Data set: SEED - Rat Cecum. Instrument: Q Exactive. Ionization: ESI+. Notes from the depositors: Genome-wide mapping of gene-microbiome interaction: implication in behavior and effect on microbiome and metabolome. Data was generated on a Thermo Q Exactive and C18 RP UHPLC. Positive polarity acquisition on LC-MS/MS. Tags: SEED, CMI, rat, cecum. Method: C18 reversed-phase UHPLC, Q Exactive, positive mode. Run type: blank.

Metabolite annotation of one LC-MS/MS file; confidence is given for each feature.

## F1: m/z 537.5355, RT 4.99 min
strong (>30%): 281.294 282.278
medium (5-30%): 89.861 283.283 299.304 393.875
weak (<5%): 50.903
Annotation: C34H69N2O2+; most likely C34H68N2O2 as [M+H]+. No structure assigned.
Fragment ions: 299.304 C18H39N2O+ | 282.278 C18H36NO+ | 281.294 C18H37N2+
Chance of each structure for C34H68N2O2 [M+H]+: 0.57 N-[2-(hexadecanoylamino)ethyl]hexadecanamide, CCCCCCCCCCCCCCCC(=O)NCCNC(=O)CCCCCCCCCCCCCCC | 0.43 something else

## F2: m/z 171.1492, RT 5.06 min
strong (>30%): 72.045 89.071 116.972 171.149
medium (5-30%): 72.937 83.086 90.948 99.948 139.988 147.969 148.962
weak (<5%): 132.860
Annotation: C9H19N2O+; most likely C9H18N2O as [M+H]+. No structure assigned.
Fragment ions: 171.149 C9H19N2O+ (precursor) | 89.071 C3H9N2O+ (loss of C6H10) | 83.086 C6H11+ (loss of C3H8N2O) | 72.045 C3H6NO+ (loss of C6H13N)
Chance of each structure for C9H18N2O [M+H]+: 0.46 3-Cyclohexyl-1,1-dimethylurea, CN(C)C(=O)NC1CCCCC1 | 0.54 something else

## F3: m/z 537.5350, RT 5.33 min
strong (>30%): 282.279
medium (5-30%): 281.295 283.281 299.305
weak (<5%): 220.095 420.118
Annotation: C34H69N2O2+; most likely C34H68N2O2 as [M+H]+. No structure assigned.
Fragment ions: 299.305 C18H39N2O+ | 282.279 C18H36NO+ | 281.295 C18H37N2+
Chance of each structure for C34H68N2O2 [M+H]+: 0.58 N-[2-(hexadecanoylamino)ethyl]hexadecanamide, CCCCCCCCCCCCCCCC(=O)NCCNC(=O)CCCCCCCCCCCCCCC | 0.42 something else

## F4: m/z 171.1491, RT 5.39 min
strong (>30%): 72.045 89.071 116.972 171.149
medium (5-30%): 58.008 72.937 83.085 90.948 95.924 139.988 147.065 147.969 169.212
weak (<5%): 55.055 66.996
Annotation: C9H19N2O+; most likely C9H18N2O as [M+H]+. No structure assigned.
Fragment ions: 171.149 C9H19N2O+ (precursor) | 89.071 C3H9N2O+ (loss of C6H10) | 83.085 C6H11+ (loss of C3H8N2O) | 72.045 C3H6NO+ (loss of C6H13N) | 55.055 C4H7+
Chance of each structure for C9H18N2O [M+H]+: 0.45 3-Cyclohexyl-1,1-dimethylurea, CN(C)C(=O)NC1CCCCC1 | 0.55 something else

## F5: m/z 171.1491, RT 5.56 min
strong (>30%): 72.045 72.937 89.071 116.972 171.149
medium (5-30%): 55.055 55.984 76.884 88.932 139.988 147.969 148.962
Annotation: C9H19N2O+; most likely C9H18N2O as [M+H]+. No structure assigned.
Fragment ions: 171.149 C9H19N2O+ (precursor) | 89.071 C3H9N2O+ (loss of C6H10) | 72.045 C3H6NO+ (loss of C6H13N) | 55.055 C4H7+
Chance of each structure for C9H18N2O [M+H]+: 0.45 3-Cyclohexyl-1,1-dimethylurea, CN(C)C(=O)NC1CCCCC1 | 0.55 something else

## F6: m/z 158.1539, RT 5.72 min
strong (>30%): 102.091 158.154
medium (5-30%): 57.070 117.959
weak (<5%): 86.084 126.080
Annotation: C9H20NO+; most likely C9H19NO as [M+H]+. No structure assigned.
Fragment ions: 158.154 C9H20NO+ (precursor) | 102.091 C5H12NO+ (loss of C4H8) | 57.070 C4H9+
Chance of each structure for C9H19NO [M+H]+: 0.42 N,N-dibutylformamide, CCCCN(C=O)CCCC | 0.06 N-tert-butyl-2,2-dimethylpropanamide, CC(C)(C)NC(=O)C(C)(C)C | 0.52 something else

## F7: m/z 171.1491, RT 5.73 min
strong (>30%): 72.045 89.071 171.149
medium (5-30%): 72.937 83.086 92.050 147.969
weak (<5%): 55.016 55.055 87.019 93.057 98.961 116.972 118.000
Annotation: C9H19N2O+; most likely C9H18N2O as [M+H]+. No structure assigned.
Fragment ions: 171.149 C9H19N2O+ (precursor) | 92.050 C6H6N+ (loss of C3H13NO) | 89.071 C3H9N2O+ (loss of C6H10) | 83.086 C6H11+ (loss of C3H8N2O) | 72.045 C3H6NO+ (loss of C6H13N) | 55.055 C4H7+
Chance of each structure for C9H18N2O [M+H]+: 0.46 3-Cyclohexyl-1,1-dimethylurea, CN(C)C(=O)NC1CCCCC1 | 0.54 something else

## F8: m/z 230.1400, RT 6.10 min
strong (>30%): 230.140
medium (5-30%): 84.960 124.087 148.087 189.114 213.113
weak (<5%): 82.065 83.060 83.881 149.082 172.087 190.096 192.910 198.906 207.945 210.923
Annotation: Ion formula C12H16N5+; adduct and structure open. Class: Diazines.
Fragment ions: 230.140 C12H16N5+ (precursor) | 213.113 C12H13N4+ (loss of NH3) | 189.114 C10H13N4+ (loss of C2H3N) | 172.087 C10H10N3+ (loss of C2H6N2) | 149.082 C7H9N4+ (loss of C5H7N) | 148.087 C8H10N3+ (loss of C4H6N2) | 124.087 C6H10N3+ | 83.060 C4H7N2+ | 82.065 C5H8N+

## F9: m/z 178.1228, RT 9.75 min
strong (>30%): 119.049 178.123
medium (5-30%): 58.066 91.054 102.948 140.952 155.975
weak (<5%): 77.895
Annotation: Ion formula C11H16NO+; adduct and structure open.
Fragment ions: 178.123 C11H16NO+ (precursor) | 119.049 C8H7O+ (loss of C3H9N) | 91.054 C7H7+ (loss of C4H9NO) | 58.066 C3H8N+
Chance of each structure for C11H16NO [M]+: 0.23 trimethyl(phenacyl)azanium, C[N+](C)(C)CC(=O)c1ccccc1 | 0.18 (3-formylphenyl)methyl-trimethylazanium, C[N+](C)(C)Cc1cccc(C=O)c1 | 0.17 (2-formylphenyl)methyl-trimethylazanium, C[N+](C)(C)Cc1ccccc1C=O | 0.04 (4-formylphenyl)methyl-trimethylazanium, C[N+](C)(C)Cc1ccc(C=O)cc1 | 0.38 something else

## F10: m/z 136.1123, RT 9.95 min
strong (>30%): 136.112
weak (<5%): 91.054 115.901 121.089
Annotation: Ion formula C9H14N+; adduct and structure open.
Fragment ions: 136.112 C9H14N+ (precursor) | 121.089 C8H11N+• | 91.054 C7H7+ (loss of C2H7N)

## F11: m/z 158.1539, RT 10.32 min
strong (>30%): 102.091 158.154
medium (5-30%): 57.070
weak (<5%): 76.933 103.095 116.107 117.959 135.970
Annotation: C9H20NO+; most likely C9H19NO as [M+H]+. No structure assigned.
Fragment ions: 158.154 C9H20NO+ (precursor) | 102.091 C5H12NO+ (loss of C4H8) | 57.070 C4H9+

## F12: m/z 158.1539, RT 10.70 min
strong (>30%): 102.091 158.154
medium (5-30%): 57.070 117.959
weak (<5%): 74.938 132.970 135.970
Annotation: C9H20NO+; most likely C9H19NO as [M+H]+. No structure assigned.
Fragment ions: 158.154 C9H20NO+ (precursor) | 102.091 C5H12NO+ (loss of C4H8) | 57.070 C4H9+

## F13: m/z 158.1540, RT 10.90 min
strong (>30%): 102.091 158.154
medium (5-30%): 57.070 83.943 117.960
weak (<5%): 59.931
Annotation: C9H20NO+; most likely C9H19NO as [M+H]+. No structure assigned.
Fragment ions: 158.154 C9H20NO+ (precursor) | 102.091 C5H12NO+ (loss of C4H8) | 57.070 C4H9+
Chance of each structure for C9H19NO [M+H]+: 0.43 N,N-dibutylformamide, CCCCN(C=O)CCCC | 0.05 N-tert-butyl-2,2-dimethylpropanamide, CC(C)(C)NC(=O)C(C)(C)C | 0.52 something else

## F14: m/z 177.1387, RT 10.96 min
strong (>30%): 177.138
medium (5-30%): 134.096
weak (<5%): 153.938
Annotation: C11H17N2+; most likely C11H16N2 as [M+H]+. No structure assigned.
Fragment ions: 177.138 C11H17N2+ (precursor) | 134.096 C9H12N+ (loss of C2H5N)

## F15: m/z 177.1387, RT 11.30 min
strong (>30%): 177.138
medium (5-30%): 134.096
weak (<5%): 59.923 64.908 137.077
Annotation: C11H17N2+; most likely C11H16N2 as [M+H]+. No structure assigned.
Fragment ions: 177.138 C11H17N2+ (precursor) | 134.096 C9H12N+ (loss of C2H5N)
Chance of each structure for C11H16N2 [M+H]+: 0.28 1-(3-Methylphenyl)piperazine, Cc1cccc(N2CCNCC2)c1 | 0.72 something else
